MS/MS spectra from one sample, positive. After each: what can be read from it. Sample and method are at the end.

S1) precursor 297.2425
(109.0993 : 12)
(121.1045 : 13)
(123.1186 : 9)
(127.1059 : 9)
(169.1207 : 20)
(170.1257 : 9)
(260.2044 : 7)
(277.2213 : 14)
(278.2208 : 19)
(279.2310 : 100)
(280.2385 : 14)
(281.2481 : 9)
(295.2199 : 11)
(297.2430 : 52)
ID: The ion is C18H33O3+. Retention time: 6.4 min.
Peaks:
- 297.2430 precursor
- 279.2310 C18H31O2+ (loss of H2O)
- 169.1207 C10H17O2+

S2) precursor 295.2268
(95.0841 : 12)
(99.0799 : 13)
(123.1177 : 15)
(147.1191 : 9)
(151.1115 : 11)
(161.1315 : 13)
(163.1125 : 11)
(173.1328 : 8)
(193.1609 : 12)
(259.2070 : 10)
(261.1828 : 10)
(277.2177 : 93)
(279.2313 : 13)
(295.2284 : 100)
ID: The ion is C18H31O3+. Retention time: 5.3 min.
Peaks:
- 295.2284 precursor
- 277.2177 C18H29O2+ (loss of H2O)
- 261.1828 C17H25O2+ (loss of CH6O)
- 259.2070 C18H27O+ (loss of 2 H2O)
- 163.1125 C11H15O+
- 161.1315 C12H17+
- 151.1115 C10H15O+
- 123.1177 C9H15+
- 99.0799 C6H11O+
- 95.0841 C7H11+

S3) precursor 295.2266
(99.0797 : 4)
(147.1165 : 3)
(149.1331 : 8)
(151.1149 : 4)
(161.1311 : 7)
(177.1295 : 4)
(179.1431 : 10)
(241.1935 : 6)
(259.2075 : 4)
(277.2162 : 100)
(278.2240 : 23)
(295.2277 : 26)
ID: Ion C18H31O3+, likely [M+H]+ of C18H30O3; structure open. Retention time: 6.1 min.
Peaks:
- 295.2277 precursor
- 277.2162 C18H29O2+ (loss of H2O)
- 241.1935 C18H25+ (loss of 3 H2O)
- 179.1431 C12H19O+
- 161.1311 C12H17+
- 149.1331 C11H17+
- 99.0797 C6H11O+

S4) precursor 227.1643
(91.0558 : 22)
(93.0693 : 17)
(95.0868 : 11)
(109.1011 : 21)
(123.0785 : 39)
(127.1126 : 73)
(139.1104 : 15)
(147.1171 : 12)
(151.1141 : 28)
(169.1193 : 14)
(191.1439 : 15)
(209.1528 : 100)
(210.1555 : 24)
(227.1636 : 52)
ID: The ion is C13H23O3+. Retention time: 2.9 min.
Peaks:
- 227.1636 precursor
- 209.1528 C13H21O2+ (loss of H2O)
- 191.1439 C13H19O+ (loss of 2 H2O)
- 147.1171 C11H15+ (loss of C2H8O3)
- 139.1104 C9H15O+ (loss of C4H8O2)
- 127.1126 C8H15O+
- 109.1011 C8H13+
- 93.0693 C7H9+

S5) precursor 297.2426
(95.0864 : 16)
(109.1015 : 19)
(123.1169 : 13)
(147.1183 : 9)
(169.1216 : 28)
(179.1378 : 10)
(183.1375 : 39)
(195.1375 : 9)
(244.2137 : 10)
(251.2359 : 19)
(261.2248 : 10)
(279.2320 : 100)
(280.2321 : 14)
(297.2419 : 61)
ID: The ion is C18H33O3+. Retention time: 6.4 min.
Peaks:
- 297.2419 precursor
- 279.2320 C18H31O2+ (loss of H2O)
- 251.2359 C17H31O+ (loss of CH2O2)
- 195.1375 C12H19O2+
- 183.1375 C11H19O2+
- 169.1216 C10H17O2+
- 123.1169 C9H15+
- 109.1015 C8H13+
- 95.0864 C7H11+

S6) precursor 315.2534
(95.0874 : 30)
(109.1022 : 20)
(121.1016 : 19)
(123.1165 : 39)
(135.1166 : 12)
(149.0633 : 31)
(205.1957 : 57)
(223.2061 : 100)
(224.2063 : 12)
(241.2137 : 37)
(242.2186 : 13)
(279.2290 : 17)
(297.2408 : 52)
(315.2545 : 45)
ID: Ion C18H35O4+, likely [M+H]+ of C18H34O4; structure open. Class: Glycerolipids. Retention time: 6.4 min.
Peaks:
- 315.2545 precursor
- 297.2408 C18H33O3+ (loss of H2O)
- 223.2061 C15H27O+ (loss of C3H8O3)
- 205.1957 C15H25+
- 135.1166 C10H15+
- 123.1165 C9H15+
- 121.1016 C9H13+
- 109.1022 C8H13+

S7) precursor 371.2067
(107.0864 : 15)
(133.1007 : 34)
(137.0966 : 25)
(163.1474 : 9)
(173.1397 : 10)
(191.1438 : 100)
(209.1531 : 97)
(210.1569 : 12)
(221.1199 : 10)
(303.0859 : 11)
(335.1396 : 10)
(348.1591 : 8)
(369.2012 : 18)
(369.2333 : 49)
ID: The ion is C19H31O7+. Retention time: 3.0 min.
Peaks:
- 209.1531 C13H21O2+
- 191.1438 C13H19O+
- 163.1474 C12H19+
- 137.0966 C9H13O+
- 133.1007 C10H13+
- 107.0864 C8H11+

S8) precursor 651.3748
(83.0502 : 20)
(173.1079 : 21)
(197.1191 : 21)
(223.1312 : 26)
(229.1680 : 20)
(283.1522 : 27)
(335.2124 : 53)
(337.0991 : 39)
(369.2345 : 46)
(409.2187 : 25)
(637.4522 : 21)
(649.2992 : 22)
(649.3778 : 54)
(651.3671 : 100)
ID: Unassigned. Retention time: 5.4 min.

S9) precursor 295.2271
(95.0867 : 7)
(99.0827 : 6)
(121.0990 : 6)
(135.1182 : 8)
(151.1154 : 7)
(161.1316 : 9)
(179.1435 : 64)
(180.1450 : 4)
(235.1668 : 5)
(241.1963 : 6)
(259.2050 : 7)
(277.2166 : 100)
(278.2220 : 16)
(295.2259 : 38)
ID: The ion is C18H31O3+. Retention time: 6.1 min.
Peaks:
- 295.2259 precursor
- 277.2166 C18H29O2+ (loss of H2O)
- 259.2050 C18H27O+ (loss of 2 H2O)
- 241.1963 C18H25+ (loss of 3 H2O)
- 179.1435 C12H19O+
- 161.1316 C12H17+

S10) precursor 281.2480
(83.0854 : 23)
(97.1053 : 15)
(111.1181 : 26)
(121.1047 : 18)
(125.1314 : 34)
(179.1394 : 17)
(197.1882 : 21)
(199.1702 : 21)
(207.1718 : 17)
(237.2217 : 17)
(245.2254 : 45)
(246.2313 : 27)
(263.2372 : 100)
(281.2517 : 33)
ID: [M+H]+ of FA 18:2, C18H32O2. Retention time: 6.3 min.
Peaks:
- 263.2372 C18H31O+ (loss of H2O)
- 245.2254 C18H29+ (loss of 2 H2O)
- 237.2217 C16H29O+ (loss of C2H4O)
- 199.1702 C12H23O2+ (loss of C6H10)
- 197.1882 C13H25O+ (loss of C5H8O)
- 125.1314 C9H17+
- 83.0854 C6H11+

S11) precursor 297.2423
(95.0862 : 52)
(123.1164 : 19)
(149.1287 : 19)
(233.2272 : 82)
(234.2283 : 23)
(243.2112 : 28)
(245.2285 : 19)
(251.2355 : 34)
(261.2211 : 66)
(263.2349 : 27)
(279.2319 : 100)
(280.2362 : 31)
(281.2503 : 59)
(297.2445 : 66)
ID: The ion is C18H33O3+. Retention time: 6.5 min.
Peaks:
- 297.2445 precursor
- 279.2319 C18H31O2+ (loss of H2O)
- 261.2211 C18H29O+ (loss of 2 H2O)
- 251.2355 C17H31O+ (loss of CH2O2)
- 243.2112 C18H27+ (loss of 3 H2O)
- 233.2272 C17H29+ (loss of CH2O2 + H2O)
- 123.1164 C9H15+
- 95.0862 C7H11+

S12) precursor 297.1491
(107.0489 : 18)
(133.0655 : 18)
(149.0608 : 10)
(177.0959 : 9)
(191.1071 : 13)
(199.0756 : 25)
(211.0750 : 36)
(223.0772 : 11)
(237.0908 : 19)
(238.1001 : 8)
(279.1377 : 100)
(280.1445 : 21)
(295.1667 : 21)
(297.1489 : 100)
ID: The ion is C19H21O3+. Retention time: 3.3 min.
Peaks:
- 297.1489 precursor
- 279.1377 C19H19O2+ (loss of H2O)
- 237.0908 C16H13O2+ (loss of C3H8O)
- 211.0750 C14H11O2+ (loss of C5H10O)
- 199.0756 C13H11O2+ (loss of C6H10O)
- 191.1071 C12H15O2+
- 149.0608 C9H9O2+
- 133.0655 C9H9O+
- 107.0489 C7H7O+

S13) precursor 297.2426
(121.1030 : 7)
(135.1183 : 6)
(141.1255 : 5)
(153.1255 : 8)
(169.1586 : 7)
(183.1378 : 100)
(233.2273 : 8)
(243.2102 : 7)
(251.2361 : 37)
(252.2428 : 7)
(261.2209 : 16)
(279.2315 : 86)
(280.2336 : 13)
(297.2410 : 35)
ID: The ion is C18H33O3+. Retention time: 6.4 min.
Peaks:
- 297.2410 precursor
- 279.2315 C18H31O2+ (loss of H2O)
- 261.2209 C18H29O+ (loss of 2 H2O)
- 251.2361 C17H31O+ (loss of CH2O2)
- 243.2102 C18H27+ (loss of 3 H2O)
- 233.2273 C17H29+ (loss of CH2O2 + H2O)
- 183.1378 C11H19O2+
- 169.1586 C11H21O+

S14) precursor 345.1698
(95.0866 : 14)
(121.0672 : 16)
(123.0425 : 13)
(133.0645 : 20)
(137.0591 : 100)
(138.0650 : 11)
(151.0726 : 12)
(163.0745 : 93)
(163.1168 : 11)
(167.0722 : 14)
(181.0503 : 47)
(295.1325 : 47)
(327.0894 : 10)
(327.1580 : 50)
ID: The ion is C20H25O5+. Retention time: 3.0 min.
Peaks:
- 327.1580 C20H23O4+ (loss of H2O)
- 295.1325 C19H19O3+ (loss of CH6O2)
- 181.0503 C9H9O4+
- 163.0745 C10H11O2+
- 137.0591 C8H9O2+
- 133.0645 C9H9O+
- 95.0866 C7H11+
Chance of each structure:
- Secoisolariciresinol, COc1cc(CC(CO)C(CO)Cc2ccc(O)c(OC)c2)ccc1O as [M+H-H2O]+, p=0.10
- 3,4-Divanillyltetrahydrofuran, COc1cc(CC2COCC2Cc2ccc(O)c(OC)c2)ccc1O as [M+H]+, p=0.04
- none of these, p=0.86

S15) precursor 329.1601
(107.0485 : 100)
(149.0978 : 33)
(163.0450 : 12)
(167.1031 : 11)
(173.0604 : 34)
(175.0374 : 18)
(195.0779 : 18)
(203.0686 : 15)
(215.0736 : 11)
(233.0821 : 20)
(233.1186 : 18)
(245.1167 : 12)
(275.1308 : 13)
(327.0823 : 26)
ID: Ion C16H25O7+, likely [M+H]+ of C16H24O7; structure open. Retention time: 2.5 min.
Peaks:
- 245.1167 C15H17O3+ (loss of CH8O4)
- 233.1186 C14H17O3+ (loss of C2H8O4)
- 233.0821 C13H13O4+ (loss of C3H12O3)
- 175.0374 C10H7O3+
- 173.0604 C11H9O2+
- 107.0485 C7H7O+
Chance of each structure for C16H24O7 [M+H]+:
- Rhododendrin, CC(CCc1ccc(O)cc1)OC1OC(CO)C(O)C(O)C1O, p=0.38
- CC(O)CCc1ccc(OC2OC(CO)C(O)C(O)C2O)cc1, p=0.05
- none of these, p=0.57

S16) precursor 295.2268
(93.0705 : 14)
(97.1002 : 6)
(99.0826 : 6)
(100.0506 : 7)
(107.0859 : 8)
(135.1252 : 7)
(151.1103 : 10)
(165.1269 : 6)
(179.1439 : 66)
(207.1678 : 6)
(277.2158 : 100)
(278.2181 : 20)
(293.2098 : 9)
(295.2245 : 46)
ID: The ion is C18H31O3+. Retention time: 6.1 min.
Peaks:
- 295.2245 precursor
- 277.2158 C18H29O2+ (loss of H2O)
- 179.1439 C12H19O+
- 165.1269 C11H17O+
- 151.1103 C10H15O+
- 107.0859 C8H11+
- 97.1002 C7H13+
- 93.0705 C7H9+

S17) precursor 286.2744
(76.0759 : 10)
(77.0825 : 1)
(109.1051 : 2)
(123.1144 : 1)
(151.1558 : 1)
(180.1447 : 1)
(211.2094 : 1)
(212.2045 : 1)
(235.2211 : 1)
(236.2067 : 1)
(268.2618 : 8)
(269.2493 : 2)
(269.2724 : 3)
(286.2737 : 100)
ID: Ion C17H36NO2+, likely [M+H]+ of C17H35NO2; structure open. Retention time: 6.3 min.
Peaks:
- 286.2737 precursor
- 269.2493 C17H33O2+ (loss of NH3)
- 268.2618 C17H34NO+ (loss of H2O)
- 76.0759 C3H10NO+
Chance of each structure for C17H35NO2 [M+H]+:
- N-(2-hydroxypropyl)tetradecanamide, CCCCCCCCCCCCCC(=O)NCC(C)O, p=0.38
- none of these, p=0.62

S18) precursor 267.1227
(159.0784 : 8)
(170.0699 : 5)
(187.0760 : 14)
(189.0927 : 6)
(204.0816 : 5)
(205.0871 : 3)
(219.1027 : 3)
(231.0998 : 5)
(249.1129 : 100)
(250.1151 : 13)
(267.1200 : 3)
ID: Ion C14H19O5+, likely [M+H]+ of C14H18O5; structure open. Retention time: 2.8 min.
Peaks:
- 267.1200 precursor
- 249.1129 C14H17O4+ (loss of H2O)
- 231.0998 C14H15O3+ (loss of 2 H2O)
- 187.0760 C12H11O2+ (loss of C2H8O3)

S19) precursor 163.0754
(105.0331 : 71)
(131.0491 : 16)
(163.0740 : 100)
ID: The ion is C10H11O2+. Possibly formed in the source. Retention time: 4.1 min.
Peaks:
- 163.0740 precursor
- 131.0491 C9H7O+ (loss of CH4O)
- 105.0331 C7H5O+ (loss of C3H6O)

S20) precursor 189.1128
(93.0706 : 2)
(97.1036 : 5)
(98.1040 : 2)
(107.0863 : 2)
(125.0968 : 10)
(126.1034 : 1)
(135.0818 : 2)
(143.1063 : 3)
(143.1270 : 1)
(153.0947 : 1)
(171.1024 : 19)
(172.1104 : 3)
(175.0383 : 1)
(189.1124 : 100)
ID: Putatively Azelaic acid (C9H16O4, [M+H]+): C(CCCCC(=O)O)CCC(=O)O. Retention time: 3.1 min.
Peaks:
- 189.1124 precursor
- 171.1024 C9H15O3+ (loss of H2O)
- 143.1063 C8H15O2+ (loss of CH2O2)
- 125.0968 C8H13O+ (loss of CH2O2 + H2O)
- 107.0863 C8H11+ (loss of CH6O4)
- 93.0706 C7H9+ (loss of C2H8O4)

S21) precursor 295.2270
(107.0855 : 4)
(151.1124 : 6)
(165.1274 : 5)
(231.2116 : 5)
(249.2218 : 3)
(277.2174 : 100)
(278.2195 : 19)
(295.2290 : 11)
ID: Level 3: C18H30O3 | [M+H]+ | FA 18:3;O or isomer. (fatty acid). Retention time: 6.2 min.
Peaks:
- 295.2290 precursor
- 277.2174 C18H29O2+ (loss of H2O)
- 249.2218 C17H29O+ (loss of CH2O2)
- 231.2116 C17H27+ (loss of CH2O2 + H2O)
- 165.1274 C11H17O+
- 151.1124 C10H15O+

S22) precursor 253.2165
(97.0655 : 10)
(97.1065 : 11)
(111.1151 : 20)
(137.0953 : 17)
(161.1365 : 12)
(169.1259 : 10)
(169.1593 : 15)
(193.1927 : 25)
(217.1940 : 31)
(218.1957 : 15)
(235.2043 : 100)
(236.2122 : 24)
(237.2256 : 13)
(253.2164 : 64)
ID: The ion is C16H29O2+. Retention time: 6.8 min.
Peaks:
- 253.2164 precursor
- 235.2043 C16H27O+ (loss of H2O)
- 217.1940 C16H25+ (loss of 2 H2O)
- 169.1593 C11H21O+ (loss of C5H8O)
- 137.0953 C9H13O+
- 97.0655 C6H9O+

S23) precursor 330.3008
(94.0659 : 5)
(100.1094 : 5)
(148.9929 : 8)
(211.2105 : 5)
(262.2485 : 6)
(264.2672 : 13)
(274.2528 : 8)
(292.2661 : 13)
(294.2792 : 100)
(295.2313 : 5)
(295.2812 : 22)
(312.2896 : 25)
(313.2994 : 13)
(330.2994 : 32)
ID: Ion C19H40NO3+, likely [M+H]+ of C19H39NO3; structure open. Retention time: 5.2 min.
Peaks:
- 330.2994 precursor
- 312.2896 C19H38NO2+ (loss of H2O)
- 294.2792 C19H36NO+ (loss of 2 H2O)
- 264.2672 C18H34N+ (loss of CH6O3)
- 94.0659 C6H8N+

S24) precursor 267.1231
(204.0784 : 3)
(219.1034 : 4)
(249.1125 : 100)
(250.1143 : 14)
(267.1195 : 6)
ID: The ion is C14H19O5+. Possibly formed in the source. Retention time: 2.7 min.
Peaks:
- 267.1195 precursor
- 249.1125 C14H17O4+ (loss of H2O)

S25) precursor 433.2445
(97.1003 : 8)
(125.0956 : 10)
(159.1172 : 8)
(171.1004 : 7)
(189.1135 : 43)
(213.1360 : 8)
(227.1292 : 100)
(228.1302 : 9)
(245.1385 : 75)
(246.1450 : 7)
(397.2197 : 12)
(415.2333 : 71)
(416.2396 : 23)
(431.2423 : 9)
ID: Tentative composition C21H37O9+. Retention time: 4.4 min.
Peaks:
- 415.2333 C21H35O8+ (loss of H2O)
- 397.2197 C21H33O7+ (loss of 2 H2O)
- 245.1385 C12H21O5+
- 227.1292 C12H19O4+
- 171.1004 C9H15O3+
- 159.1172 C12H15+
- 125.0956 C8H13O+
- 97.1003 C7H13+

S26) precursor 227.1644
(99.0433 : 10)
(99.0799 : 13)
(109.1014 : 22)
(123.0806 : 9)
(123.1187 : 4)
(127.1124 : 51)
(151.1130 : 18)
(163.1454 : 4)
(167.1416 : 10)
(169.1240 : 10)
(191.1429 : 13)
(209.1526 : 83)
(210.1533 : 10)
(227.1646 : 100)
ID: The ion is C13H23O3+. Retention time: 2.9 min.
Peaks:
- 227.1646 precursor
- 209.1526 C13H21O2+ (loss of H2O)
- 191.1429 C13H19O+ (loss of 2 H2O)
- 167.1416 C11H19O+ (loss of C2H4O2)
- 127.1124 C8H15O+
- 123.0806 C8H11O+
- 109.1014 C8H13+
- 99.0799 C6H11O+
- 99.0433 C5H7O2+

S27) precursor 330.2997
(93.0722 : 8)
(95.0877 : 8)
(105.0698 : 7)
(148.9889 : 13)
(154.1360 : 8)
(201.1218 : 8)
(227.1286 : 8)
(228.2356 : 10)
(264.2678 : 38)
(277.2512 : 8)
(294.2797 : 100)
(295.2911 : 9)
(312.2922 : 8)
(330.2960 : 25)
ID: The ion is C19H40NO3+. Retention time: 5.2 min.
Peaks:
- 330.2960 precursor
- 294.2797 C19H36NO+ (loss of 2 H2O)
- 277.2512 C19H33O+ (loss of 2 H2O + NH3)
- 264.2678 C18H34N+ (loss of CH6O3)
- 105.0698 C8H9+

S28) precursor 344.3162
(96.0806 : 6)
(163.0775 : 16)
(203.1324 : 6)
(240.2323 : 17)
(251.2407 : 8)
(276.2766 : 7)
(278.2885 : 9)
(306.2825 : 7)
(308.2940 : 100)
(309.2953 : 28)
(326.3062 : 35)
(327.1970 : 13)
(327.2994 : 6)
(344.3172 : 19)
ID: The ion is C20H42NO3+. Retention time: 5.5 min.
Peaks:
- 344.3172 precursor
- 326.3062 C20H40NO2+ (loss of H2O)
- 308.2940 C20H38NO+ (loss of 2 H2O)
- 240.2323 C15H30NO+
- 96.0806 C6H10N+

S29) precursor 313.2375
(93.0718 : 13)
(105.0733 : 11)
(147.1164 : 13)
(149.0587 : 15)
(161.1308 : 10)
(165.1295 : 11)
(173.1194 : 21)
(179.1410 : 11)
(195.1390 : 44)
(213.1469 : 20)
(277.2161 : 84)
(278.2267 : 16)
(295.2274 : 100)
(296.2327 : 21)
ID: The ion is C18H33O4+. Retention time: 4.2 min.
Peaks:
- 295.2274 C18H31O3+ (loss of H2O)
- 277.2161 C18H29O2+ (loss of 2 H2O)
- 213.1469 C12H21O3+
- 195.1390 C12H19O2+
- 149.0587 C9H9O2+
- 147.1164 C11H15+

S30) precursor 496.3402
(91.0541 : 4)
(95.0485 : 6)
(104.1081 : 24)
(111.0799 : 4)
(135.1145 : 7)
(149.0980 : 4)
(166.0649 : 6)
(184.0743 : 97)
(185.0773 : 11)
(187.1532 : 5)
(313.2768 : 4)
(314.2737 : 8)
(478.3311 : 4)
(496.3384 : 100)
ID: Level 3: LPC 16:0 | C24H50NO7P | [M+H]+. Retention time: 5.9 min.
Peaks:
- 496.3384 precursor
- 478.3311 C24H49NO6P+ (loss of H2O)
- 166.0649 C12H8N+
- 111.0799 C7H11O+
- 104.1081 C5H14NO+
- 95.0485 C6H7O+
- 91.0541 C7H7+

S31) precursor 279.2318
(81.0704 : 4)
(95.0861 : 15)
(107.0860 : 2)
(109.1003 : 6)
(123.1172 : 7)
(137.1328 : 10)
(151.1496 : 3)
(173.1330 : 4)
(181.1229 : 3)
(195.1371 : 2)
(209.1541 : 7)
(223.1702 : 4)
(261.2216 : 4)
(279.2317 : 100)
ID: FA 18:3, C18H30O2, [M+H]+ (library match). Retention time: 5.9 min.
Peaks:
- 279.2317 precursor
- 261.2216 C18H29O+ (loss of H2O)
- 223.1702 C14H23O2+ (loss of C4H8)
- 209.1541 C13H21O2+ (loss of C5H10)
- 195.1371 C12H19O2+ (loss of C6H12)
- 181.1229 C11H17O2+ (loss of C7H14)
- 137.1328 C10H17+
- 123.1172 C9H15+
- 109.1003 C8H13+
- 107.0860 C8H11+
- 95.0861 C7H11+
- 81.0704 C6H9+

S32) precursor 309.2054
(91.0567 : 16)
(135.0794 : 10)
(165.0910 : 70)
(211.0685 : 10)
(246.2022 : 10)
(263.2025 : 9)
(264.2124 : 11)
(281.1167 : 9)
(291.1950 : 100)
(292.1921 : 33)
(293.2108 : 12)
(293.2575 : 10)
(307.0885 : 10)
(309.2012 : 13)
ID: The ion is C18H29O4+. Retention time: 5.9 min.
Peaks:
- 291.1950 C18H27O3+ (loss of H2O)
- 165.0910 C10H13O2+
- 135.0794 C9H11O+

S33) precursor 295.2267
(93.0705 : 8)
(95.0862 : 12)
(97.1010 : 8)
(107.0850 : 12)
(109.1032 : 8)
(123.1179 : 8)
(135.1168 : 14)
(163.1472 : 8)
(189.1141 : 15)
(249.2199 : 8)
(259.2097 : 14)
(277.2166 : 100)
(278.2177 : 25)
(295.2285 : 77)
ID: The ion is C18H31O3+. Retention time: 5.3 min.
Peaks:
- 295.2285 precursor
- 277.2166 C18H29O2+ (loss of H2O)
- 249.2199 C17H29O+ (loss of CH2O2)
- 163.1472 C12H19+
- 135.1168 C10H15+
- 123.1179 C9H15+
- 107.0850 C8H11+
- 97.1010 C7H13+
- 95.0862 C7H11+
- 93.0705 C7H9+

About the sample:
Sample origin: Homo sapiens
MS platform: maXis
Preparation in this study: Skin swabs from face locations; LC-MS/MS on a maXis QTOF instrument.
Time: day 1, 0 hours after first use
Treatment: Colgate facial cleanser
Material: facial skin swab
Data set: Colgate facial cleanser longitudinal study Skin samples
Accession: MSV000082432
